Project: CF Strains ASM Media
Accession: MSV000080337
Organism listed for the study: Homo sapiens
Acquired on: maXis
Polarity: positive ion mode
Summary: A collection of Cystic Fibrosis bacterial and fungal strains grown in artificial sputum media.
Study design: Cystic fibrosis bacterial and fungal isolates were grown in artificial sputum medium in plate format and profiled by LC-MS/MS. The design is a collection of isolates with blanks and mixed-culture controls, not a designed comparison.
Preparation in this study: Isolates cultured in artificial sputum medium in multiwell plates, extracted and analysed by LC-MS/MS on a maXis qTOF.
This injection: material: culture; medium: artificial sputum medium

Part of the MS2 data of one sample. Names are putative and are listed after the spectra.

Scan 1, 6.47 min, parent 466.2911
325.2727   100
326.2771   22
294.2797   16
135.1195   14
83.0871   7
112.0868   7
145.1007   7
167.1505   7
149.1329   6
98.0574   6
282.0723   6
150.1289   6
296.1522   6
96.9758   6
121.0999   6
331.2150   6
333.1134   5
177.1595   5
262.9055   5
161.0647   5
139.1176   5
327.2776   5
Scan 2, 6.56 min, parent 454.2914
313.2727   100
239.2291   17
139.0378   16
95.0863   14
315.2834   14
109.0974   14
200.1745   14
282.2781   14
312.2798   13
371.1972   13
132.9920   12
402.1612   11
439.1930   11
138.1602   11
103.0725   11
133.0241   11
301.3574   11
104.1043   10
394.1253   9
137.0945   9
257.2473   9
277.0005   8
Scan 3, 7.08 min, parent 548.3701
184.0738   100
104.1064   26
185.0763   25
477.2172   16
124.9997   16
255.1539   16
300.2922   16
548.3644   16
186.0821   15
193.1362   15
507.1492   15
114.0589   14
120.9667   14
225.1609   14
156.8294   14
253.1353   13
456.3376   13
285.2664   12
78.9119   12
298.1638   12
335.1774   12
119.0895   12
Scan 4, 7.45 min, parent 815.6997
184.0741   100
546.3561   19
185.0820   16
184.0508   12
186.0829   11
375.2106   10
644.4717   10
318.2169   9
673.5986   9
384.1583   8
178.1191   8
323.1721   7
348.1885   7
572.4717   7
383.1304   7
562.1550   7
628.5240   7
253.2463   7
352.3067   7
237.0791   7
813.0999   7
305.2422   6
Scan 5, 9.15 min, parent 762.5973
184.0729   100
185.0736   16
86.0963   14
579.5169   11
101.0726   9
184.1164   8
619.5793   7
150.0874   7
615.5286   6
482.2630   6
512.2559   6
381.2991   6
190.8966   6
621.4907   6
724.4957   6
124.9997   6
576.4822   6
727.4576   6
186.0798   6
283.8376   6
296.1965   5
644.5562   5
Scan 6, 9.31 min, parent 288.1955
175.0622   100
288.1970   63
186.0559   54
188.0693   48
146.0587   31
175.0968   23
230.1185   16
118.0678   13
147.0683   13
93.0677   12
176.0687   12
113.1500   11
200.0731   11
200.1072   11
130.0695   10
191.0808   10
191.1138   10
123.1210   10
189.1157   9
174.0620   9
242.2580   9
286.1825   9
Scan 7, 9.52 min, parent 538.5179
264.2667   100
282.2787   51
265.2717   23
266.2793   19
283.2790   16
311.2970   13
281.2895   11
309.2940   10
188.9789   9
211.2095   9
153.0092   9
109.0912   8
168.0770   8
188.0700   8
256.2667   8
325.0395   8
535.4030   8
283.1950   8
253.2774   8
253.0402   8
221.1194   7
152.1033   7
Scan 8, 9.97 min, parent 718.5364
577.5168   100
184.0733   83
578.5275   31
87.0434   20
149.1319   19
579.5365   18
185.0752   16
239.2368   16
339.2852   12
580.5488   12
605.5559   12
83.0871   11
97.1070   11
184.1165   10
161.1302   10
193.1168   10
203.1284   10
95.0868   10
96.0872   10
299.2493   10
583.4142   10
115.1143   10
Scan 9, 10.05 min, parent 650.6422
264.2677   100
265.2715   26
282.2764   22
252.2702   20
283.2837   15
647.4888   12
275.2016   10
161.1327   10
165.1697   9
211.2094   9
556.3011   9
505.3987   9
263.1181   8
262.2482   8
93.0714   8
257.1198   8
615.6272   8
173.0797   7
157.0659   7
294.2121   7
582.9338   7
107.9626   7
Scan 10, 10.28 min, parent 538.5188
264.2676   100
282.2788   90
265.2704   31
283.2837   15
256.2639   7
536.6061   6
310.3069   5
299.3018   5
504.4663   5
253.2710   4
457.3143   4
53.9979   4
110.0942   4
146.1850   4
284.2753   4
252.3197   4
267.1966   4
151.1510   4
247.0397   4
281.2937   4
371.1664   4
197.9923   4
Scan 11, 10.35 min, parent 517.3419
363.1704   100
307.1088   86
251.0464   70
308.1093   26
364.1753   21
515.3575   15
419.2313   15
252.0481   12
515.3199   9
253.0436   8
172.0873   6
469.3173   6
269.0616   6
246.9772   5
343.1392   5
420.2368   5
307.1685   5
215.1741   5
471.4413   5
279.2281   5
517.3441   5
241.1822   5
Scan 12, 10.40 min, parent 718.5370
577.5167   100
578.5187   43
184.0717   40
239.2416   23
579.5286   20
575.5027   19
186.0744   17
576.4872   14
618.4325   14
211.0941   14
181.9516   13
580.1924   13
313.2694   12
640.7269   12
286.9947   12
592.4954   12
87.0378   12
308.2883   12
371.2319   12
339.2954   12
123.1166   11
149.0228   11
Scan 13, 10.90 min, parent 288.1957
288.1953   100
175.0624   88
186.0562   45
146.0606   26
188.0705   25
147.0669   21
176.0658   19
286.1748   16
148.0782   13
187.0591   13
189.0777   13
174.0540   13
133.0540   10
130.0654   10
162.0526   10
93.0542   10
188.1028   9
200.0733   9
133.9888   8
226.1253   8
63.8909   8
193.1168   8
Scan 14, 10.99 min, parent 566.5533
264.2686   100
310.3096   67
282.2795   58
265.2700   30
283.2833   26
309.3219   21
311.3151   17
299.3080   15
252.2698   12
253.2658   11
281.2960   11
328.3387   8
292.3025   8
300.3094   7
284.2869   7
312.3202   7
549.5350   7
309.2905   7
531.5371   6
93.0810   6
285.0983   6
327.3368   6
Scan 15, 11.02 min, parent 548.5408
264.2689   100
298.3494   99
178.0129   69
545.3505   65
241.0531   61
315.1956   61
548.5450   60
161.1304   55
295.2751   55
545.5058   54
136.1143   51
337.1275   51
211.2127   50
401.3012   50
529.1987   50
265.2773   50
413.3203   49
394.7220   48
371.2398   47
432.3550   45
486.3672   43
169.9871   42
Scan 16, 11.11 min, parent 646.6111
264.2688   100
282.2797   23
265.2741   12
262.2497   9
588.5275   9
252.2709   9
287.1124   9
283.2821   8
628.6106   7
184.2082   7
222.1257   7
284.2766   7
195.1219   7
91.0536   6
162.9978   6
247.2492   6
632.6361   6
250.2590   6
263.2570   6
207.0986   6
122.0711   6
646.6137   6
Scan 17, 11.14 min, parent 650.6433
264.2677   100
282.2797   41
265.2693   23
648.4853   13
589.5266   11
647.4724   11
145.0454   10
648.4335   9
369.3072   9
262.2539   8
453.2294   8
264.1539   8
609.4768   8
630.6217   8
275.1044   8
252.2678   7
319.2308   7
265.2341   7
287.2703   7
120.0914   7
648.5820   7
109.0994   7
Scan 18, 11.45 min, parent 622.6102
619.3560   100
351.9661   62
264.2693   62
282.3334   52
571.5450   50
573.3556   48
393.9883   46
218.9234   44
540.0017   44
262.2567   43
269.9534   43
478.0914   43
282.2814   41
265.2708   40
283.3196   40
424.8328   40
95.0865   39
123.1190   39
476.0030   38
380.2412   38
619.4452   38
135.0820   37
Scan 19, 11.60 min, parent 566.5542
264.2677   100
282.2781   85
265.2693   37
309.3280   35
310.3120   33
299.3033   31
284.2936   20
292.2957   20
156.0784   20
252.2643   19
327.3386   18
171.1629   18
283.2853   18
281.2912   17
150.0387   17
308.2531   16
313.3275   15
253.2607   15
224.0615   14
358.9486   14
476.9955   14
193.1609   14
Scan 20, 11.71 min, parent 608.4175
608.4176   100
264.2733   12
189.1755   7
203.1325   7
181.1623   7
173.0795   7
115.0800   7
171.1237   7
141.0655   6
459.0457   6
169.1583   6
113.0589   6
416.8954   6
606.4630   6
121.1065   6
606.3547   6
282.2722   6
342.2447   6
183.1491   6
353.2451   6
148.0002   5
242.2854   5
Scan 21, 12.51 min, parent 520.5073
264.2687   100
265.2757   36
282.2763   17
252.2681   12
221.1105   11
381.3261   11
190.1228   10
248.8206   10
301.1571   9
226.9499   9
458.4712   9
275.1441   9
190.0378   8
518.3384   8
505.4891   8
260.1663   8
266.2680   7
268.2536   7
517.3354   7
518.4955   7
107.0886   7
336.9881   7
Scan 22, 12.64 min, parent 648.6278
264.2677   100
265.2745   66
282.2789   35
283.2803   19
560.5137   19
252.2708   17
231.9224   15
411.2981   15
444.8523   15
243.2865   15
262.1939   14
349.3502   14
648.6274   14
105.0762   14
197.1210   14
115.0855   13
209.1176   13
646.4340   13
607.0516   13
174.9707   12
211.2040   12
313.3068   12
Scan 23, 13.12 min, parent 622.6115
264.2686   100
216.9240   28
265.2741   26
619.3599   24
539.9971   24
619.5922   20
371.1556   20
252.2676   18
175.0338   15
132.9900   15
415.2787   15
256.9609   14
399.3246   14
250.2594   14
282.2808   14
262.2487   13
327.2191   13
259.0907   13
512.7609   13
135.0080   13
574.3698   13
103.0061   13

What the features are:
1 (466.2911): lysophosphatidylethanolamine; LPE 17:1; C22H44NO7P; [M+H]+. The chain is known only by its carbons and double bonds.
2 (454.2914): Level 3: LPE 16:0 | C21H44NO7P | [M+H]+.
3 (548.3701): Lipid: LPC 20:2 (C28H54NO7P, [M+H]+).
4 (815.6997): Main product ions: 673.5986 C39H82N2O4P+, 318.2169 C16H33NO3P+, 184.0741 C5H15NO4P+. sphingomyelin; SM 42:1;O2; C47H95N2O6P; [M+H]+.
5 (762.5973): Lipid: PC 34:0 (C42H84NO8P, [M+H]+).
6 (288.1955): Ion formula C18H26NO2+; adduct and structure open. Likely class: Quinolines and derivatives.
7 (538.5179): Cer 18:1;O2/16:0, C34H67NO3, [M+H]+; ceramide by its class-specific fragments.
8 (718.5364): Fragment formulas: 578.5275 C33H73NO4P+, 577.5168 C37H69O4+, 184.0733 C5H15NO4P+. Ion formula C39H77NO8P+; adduct and structure open. Likely class: Glycerophospholipids. Confidence 0.98.
9 (650.6422): Lipid: Cer 18:1;O2/24:0 (C42H83NO3, [M+H]+).
10 (538.5188): Main product ions: 282.2788 C18H36NO+, 267.1966 C16H27O3+, 264.2676 C18H34N+, 256.2639 C16H34NO+, 53.9979 C2NO+. [M+H]+ of Cer 18:1;O2/16:0, C34H67NO3 (rule-based lipid annotation). Double-bond positions are not determined.
11 (517.3419): Assigned ions: 363.1704 C20H28O4P+, 307.1088 C16H20O4P+, 251.0464 C12H12O4P+. C31H50O4P+; most likely C31H49O4P as [M+H]+. No structure assigned. Likely class: Organic phosphoric acids and derivatives. Confidence 0.91.
Structure candidates for C31H49O4P [M+H]+, most likely first: 14% CC(C)OP(=O)(Oc1ccc(C(C)(C)C)cc1C(C)(C)C)Oc1ccc(C(C)(C)C)cc1C(C)(C)C (in silico) | 6% CCCOP(=O)(Oc1ccc(C(C)(C)C)cc1C(C)(C)C)Oc1ccc(C(C)(C)C)cc1C(C)(C)C (in silico) | 80% none of these
12 (718.5370): Assigned ions: 592.4954 C36H66NO5+, 577.5167 C37H69O4+, 575.5027 C37H67O4+. Ion formula C39H77NO8P+; adduct and structure open. Likely class: Glycerophospholipids. Confidence 0.99.
13 (288.1957): Assigned ions: 188.0705 C11H10NO2+, 174.0540 C10H8NO2+, 146.0606 C9H8NO+. Ion formula C18H26NO2+; adduct and structure open. Likely class: Quinolines and derivatives. Confidence 0.98.
14 (566.5533): Level 3: Cer 18:1;O2/18:0 | C36H71NO3 | [M+H]+.
15 (548.5408): Level 3: Cer 18:1;O2/18:0 | C36H71NO3 | [M+H-H2O]+.
16 (646.6111): Level 3: Cer 18:1;O2/24:2 | C42H79NO3 | [M+H]+. Double-bond positions are not determined.
17 (650.6433): ceramide; Cer 18:1;O2/24:0; C42H83NO3; [M+H]+.
18 (622.6102): [M+H]+ of Cer 18:1;O2/22:0, C40H79NO3 (rule-based lipid annotation).
19 (566.5542): Main product ions: 310.3120 C20H40NO+, 282.2781 C18H36NO+, 264.2677 C18H34N+. Cer 18:1;O2/18:0, C36H71NO3, [M+H]+; ceramide by its class-specific fragments.
20 (608.4175): Unassigned.
21 (520.5073): ceramide; Cer 18:1;O2/16:0; C34H67NO3; [M+H-H2O]+.
22 (648.6278): Peaks explained: 282.2789 C18H36NO+, 264.2677 C18H34N+, 252.2708 C17H34N+, 209.1176 C12H17O3+. ceramide; Cer 18:1;O2/24:1; C42H81NO3; [M+H]+.
23 (622.6115): Cer 18:1;O2/22:0, C40H79NO3, [M+H]+; ceramide by its class-specific fragments.
